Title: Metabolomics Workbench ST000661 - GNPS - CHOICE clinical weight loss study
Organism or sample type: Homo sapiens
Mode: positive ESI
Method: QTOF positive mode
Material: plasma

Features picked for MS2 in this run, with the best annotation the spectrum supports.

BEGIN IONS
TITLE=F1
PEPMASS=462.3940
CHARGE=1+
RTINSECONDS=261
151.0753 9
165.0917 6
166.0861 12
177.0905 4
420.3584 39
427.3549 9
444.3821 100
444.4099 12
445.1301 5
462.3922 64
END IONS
Main product ions: 444.3821 C29H50NO2+, 166.0861 C9H12NO2+. The ion is C29H52NO3+.

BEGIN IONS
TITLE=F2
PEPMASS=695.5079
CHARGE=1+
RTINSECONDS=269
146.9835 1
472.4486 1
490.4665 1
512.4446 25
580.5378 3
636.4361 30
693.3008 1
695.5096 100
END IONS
[M+Na]+ of SM 32:2;O2, C37H73N2O6P.

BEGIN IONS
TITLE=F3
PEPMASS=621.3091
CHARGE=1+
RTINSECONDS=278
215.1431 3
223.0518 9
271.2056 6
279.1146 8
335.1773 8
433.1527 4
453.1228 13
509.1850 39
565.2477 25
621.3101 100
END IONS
Likely formula C33H50O7P2 ([M+H]+, ion C33H51O7P2+).
Possible structures for C33H50O7P2 [M+H]+ (probability): CC(C)(C)c1ccc(OP2OCC3(CO2)COP(=O)(Oc2ccc(C(C)(C)C)cc2C(C)(C)C)OC3)c(C(C)(C)C)c1, p=30%; CC(C)(C)c1ccc(OP2(=O)OCC3(CO2)COP(=O)(c2ccc(C(C)(C)C)cc2C(C)(C)C)OC3)c(C(C)(C)C)c1 (in silico), p=4%; something else, p=66%

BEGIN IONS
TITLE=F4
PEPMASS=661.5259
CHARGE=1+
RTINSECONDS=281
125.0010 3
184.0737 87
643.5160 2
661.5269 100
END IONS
SM 31:1;O2, C36H73N2O6P, [M+H]+; sphingomyelin by its class-specific fragments.

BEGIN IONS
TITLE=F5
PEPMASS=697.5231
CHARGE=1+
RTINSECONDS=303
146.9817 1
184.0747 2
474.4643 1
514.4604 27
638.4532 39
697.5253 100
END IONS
[M+Na]+ of SM 32:1;O2, C37H75N2O6P.

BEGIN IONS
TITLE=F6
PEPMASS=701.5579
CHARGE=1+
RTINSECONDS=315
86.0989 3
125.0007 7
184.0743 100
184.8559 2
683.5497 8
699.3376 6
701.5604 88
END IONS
[M+H]+ of SM 34:2;O2, C39H77N2O6P (rule-based lipid annotation).

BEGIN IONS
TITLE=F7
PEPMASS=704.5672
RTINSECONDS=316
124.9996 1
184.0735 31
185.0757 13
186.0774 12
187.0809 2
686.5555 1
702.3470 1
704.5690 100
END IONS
Unassigned.

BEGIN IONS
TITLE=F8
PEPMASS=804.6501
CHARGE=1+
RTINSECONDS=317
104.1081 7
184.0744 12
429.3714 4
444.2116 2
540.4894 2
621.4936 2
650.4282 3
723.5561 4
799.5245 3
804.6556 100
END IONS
Assigned ions: 184.0744 C5H15NO4P+, 104.1081 C5H14NO+. Level 3: PC 37:0 | C45H90NO8P | [M+H]+.

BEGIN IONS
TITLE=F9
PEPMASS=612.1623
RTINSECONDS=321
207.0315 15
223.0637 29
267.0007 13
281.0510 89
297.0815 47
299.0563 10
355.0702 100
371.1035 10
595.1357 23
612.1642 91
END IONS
No confident match or formula.

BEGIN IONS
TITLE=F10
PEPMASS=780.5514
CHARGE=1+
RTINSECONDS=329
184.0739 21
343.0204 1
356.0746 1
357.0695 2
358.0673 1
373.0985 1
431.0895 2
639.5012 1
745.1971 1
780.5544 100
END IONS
Peaks explained: 639.5012 C41H67O5+, 184.0739 C5H15NO4P+. Level 3: PC 36:5 | C44H78NO8P | [M+H]+.

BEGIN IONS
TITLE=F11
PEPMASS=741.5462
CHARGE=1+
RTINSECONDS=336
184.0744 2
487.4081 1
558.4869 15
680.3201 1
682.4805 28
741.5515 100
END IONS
Likely formula C39H79N2O7P ([M+Na]+, ion C39H79N2NaO7P+). Class: Sphingolipids.

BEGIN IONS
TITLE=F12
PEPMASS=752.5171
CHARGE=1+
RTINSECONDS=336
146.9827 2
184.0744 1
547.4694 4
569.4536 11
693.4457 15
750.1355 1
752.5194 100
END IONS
Peaks explained: 693.4457 C37H67NaO8P+, 547.4694 C33H64NaO4+. Likely formula C40H76NO8P ([M+Na]+, ion C40H76NNaO8P+).
